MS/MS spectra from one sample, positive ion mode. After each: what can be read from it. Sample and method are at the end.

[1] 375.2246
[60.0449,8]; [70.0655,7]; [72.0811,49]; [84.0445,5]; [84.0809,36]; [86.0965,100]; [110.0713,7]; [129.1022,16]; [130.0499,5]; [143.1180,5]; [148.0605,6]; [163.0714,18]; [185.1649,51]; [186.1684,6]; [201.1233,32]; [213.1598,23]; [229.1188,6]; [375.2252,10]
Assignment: Likely formula C16H30N4O6 ([M+H]+, ion C16H31N4O6+). Likely class: Polypeptides. Retention time: 36 s.
Peaks: m/z 375.2252 precursor | m/z 229.1188 C10H17N2O4+ | m/z 213.1598 C11H21N2O2+ | m/z 201.1233 C9H17N2O3+ | m/z 185.1649 C10H21N2O+ | m/z 163.0714 C5H11N2O4+ | m/z 148.0605 C5H10NO4+ | m/z 143.1180 C7H15N2O+ | m/z 130.0499 C5H8NO3+ | m/z 129.1022 C6H13N2O+ | m/z 110.0713 C5H8N3+ | m/z 86.0965 C5H12N+ | m/z 84.0809 C5H10N+ | m/z 84.0445 C4H6NO+ | m/z 72.0811 C4H10N+ | m/z 70.0655 C4H8N+ | m/z 60.0449 C2H6NO+

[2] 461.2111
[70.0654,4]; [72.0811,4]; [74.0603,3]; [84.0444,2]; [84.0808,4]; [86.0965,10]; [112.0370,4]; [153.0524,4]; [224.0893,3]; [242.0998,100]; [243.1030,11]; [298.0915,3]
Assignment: The ion is C18H34N2NaO10+. Retention time: 36 s.
Peaks: m/z 242.0998 C9H17NNaO5+ | m/z 112.0370 C3H7NNaO2+ | m/z 86.0965 C5H12N+ | m/z 72.0811 C4H10N+ | m/z 70.0654 C4H8N+

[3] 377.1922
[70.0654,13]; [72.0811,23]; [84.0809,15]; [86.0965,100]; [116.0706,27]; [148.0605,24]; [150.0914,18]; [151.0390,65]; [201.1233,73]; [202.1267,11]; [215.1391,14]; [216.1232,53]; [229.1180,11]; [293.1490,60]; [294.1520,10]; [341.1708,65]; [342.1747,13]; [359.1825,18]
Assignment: Likely formula C16H28N2O8 ([M+H]+, ion C16H29N2O8+). Likely class: Carboxylic acids and derivatives. Retention time: 38 s.
Peaks: m/z 359.1825 C16H27N2O7+ loss of H2O | m/z 341.1708 C16H25N2O6+ loss of 2 H2O | m/z 293.1490 C15H21N2O4+ loss of CH8O4 | m/z 229.1180 C10H17N2O4+ | m/z 216.1232 C10H18NO4+ | m/z 215.1391 C10H19N2O3+ | m/z 201.1233 C9H17N2O3+ | m/z 151.0390 C8H7O3+ | m/z 150.0914 C9H12NO+ | m/z 148.0605 C5H10NO4+ | m/z 116.0706 C5H10NO2+ | m/z 86.0965 C5H12N+ | m/z 84.0809 C5H10N+ | m/z 72.0811 C4H10N+ | m/z 70.0654 C4H8N+

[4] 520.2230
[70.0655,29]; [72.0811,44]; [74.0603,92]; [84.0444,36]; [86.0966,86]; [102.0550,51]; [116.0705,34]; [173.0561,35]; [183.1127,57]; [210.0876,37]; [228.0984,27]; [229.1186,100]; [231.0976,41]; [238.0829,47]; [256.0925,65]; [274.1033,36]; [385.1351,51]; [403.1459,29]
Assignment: Likely formula C20H33N5O11 ([M+H]+, ion C20H34N5O11+). Likely class: Polypeptides. Retention time: 39 s.
Structure candidates for C20H33N5O11 [M+H]+, most likely first: CC(C)C(NC(=O)C(CCC(=O)O)NC(=O)C(NC(=O)CNC(=O)C(N)CC(=O)O)C(C)O)C(=O)O (in silico) 0.18 | other 0.82
Peaks: m/z 403.1459 C15H23N4O9+ | m/z 385.1351 C15H21N4O8+ | m/z 274.1033 C10H16N3O6+ | m/z 256.0925 C10H14N3O5+ | m/z 238.0829 C10H12N3O4+ | m/z 231.0976 C9H15N2O5+ | m/z 229.1186 C10H17N2O4+ | m/z 228.0984 C9H14N3O4+ | m/z 210.0876 C9H12N3O3+ | m/z 183.1127 C9H15N2O2+ | m/z 173.0561 C6H9N2O4+ | m/z 116.0705 C5H10NO2+ | m/z 102.0550 C4H8NO2+ | m/z 86.0966 C5H12N+ | m/z 84.0444 C4H6NO+ | m/z 74.0603 C3H8NO+ | m/z 72.0811 C4H10N+ | m/z 70.0655 C4H8N+

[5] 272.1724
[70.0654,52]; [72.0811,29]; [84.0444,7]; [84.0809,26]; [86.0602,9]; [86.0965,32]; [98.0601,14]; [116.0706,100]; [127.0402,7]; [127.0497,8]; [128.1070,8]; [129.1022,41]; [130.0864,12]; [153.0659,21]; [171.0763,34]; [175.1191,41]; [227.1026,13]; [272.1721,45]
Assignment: Likely formula C11H21N5O3 ([M+H]+, ion C11H22N5O3+). Likely class: Carboxylic acids and derivatives. Retention time: 40 s.
Peaks: m/z 272.1721 precursor | m/z 175.1191 C6H15N4O2+ loss of C5H7NO | m/z 171.0763 C7H11N2O3+ | m/z 153.0659 C7H9N2O2+ | m/z 130.0864 C6H12NO2+ | m/z 129.1022 C6H13N2O+ | m/z 128.1070 C7H14NO+ | m/z 127.0497 C5H7N2O2+ | m/z 116.0706 C5H10NO2+ | m/z 98.0601 C5H8NO+ | m/z 86.0965 C5H12N+ | m/z 86.0602 C4H8NO+ | m/z 84.0809 C5H10N+ | m/z 84.0444 C4H6NO+ | m/z 72.0811 C4H10N+ | m/z 70.0654 C4H8N+

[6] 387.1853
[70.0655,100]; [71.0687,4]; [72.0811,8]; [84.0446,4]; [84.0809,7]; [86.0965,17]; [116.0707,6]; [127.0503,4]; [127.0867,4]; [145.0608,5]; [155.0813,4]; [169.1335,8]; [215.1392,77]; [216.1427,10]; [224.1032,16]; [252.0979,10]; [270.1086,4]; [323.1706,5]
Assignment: Likely formula C16H26N4O7 ([M+H]+, ion C16H27N4O7+). Likely class: Polypeptides. Retention time: 40 s.
Structure candidates for C16H26N4O7 [M+H]+, most likely first: CC(C)C(NC(=O)C1CCCN1C(=O)CNC(=O)C(N)CC(=O)O)C(=O)O (in silico) 0.19 | other 0.81
Peaks: m/z 323.1706 C15H23N4O4+ loss of CH2O2 + H2O | m/z 270.1086 C11H16N3O5+ | m/z 252.0979 C11H14N3O4+ | m/z 224.1032 C10H14N3O3+ | m/z 215.1392 C10H19N2O3+ | m/z 169.1335 C9H17N2O+ | m/z 145.0608 C5H9N2O3+ | m/z 127.0867 C6H11N2O+ | m/z 116.0707 C5H10NO2+ | m/z 86.0965 C5H12N+ | m/z 84.0809 C5H10N+ | m/z 84.0446 C4H6NO+ | m/z 72.0811 C4H10N+ | m/z 70.0655 C4H8N+

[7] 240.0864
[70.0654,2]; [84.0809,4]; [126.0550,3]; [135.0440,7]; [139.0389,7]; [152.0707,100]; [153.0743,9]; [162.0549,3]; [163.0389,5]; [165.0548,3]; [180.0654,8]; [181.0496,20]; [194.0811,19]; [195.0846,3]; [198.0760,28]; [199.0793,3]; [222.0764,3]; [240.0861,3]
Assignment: N-Acetyl-3-hydroxy-L-tyrosine, C11H13NO5, [M+H]+, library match (level 2). SMILES C(=O)(O)C(Cc1ccc(O)c(O)c1)NC(C)=O. Belongs to Carboxylic acids and derivatives. Retention time: 42 s.
Peaks: m/z 240.0861 precursor | m/z 222.0764 C11H12NO4+ loss of H2O | m/z 198.0760 C9H12NO4+ loss of C2H2O | m/z 194.0811 C10H12NO3+ loss of CH2O2 | m/z 181.0496 C9H9O4+ from *C(Cc1ccc(O)c(O)c1)C(=O)O | m/z 180.0654 C9H10NO3+ loss of C2H4O2 | m/z 165.0548 C9H9O3+ loss of C2H5NO2 | m/z 163.0389 C9H7O3+ loss of C2H7NO2 | m/z 162.0549 C9H8NO2+ loss of C2H6O3 | m/z 152.0707 C8H10NO2+ loss of C3H4O3 | m/z 139.0389 C7H7O3+ | m/z 135.0440 C8H7O2+ | m/z 126.0550 C6H8NO2+ | m/z 84.0809 C5H10N+ | m/z 70.0654 C4H8N+

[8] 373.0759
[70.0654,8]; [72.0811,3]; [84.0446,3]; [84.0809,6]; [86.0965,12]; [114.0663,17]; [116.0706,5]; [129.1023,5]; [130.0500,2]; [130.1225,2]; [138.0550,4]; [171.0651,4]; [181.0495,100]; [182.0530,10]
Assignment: The ion is C14H14N4NaO7+. This ion alone may not settle the call. Retention time: 45 s.
Peaks: m/z 114.0663 C4H8N3O+ | m/z 84.0809 C5H10N+ | m/z 70.0654 C4H8N+

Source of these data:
Sample origin: Mus musculus
Acquired on: Q Exactive
Preparation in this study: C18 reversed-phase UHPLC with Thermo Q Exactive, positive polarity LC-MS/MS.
Study design: Untargeted metabolomics of mice exposed to sleep disruption.
Run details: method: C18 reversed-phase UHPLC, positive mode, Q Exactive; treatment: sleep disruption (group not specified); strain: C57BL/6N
Project: ONR MouseStudy
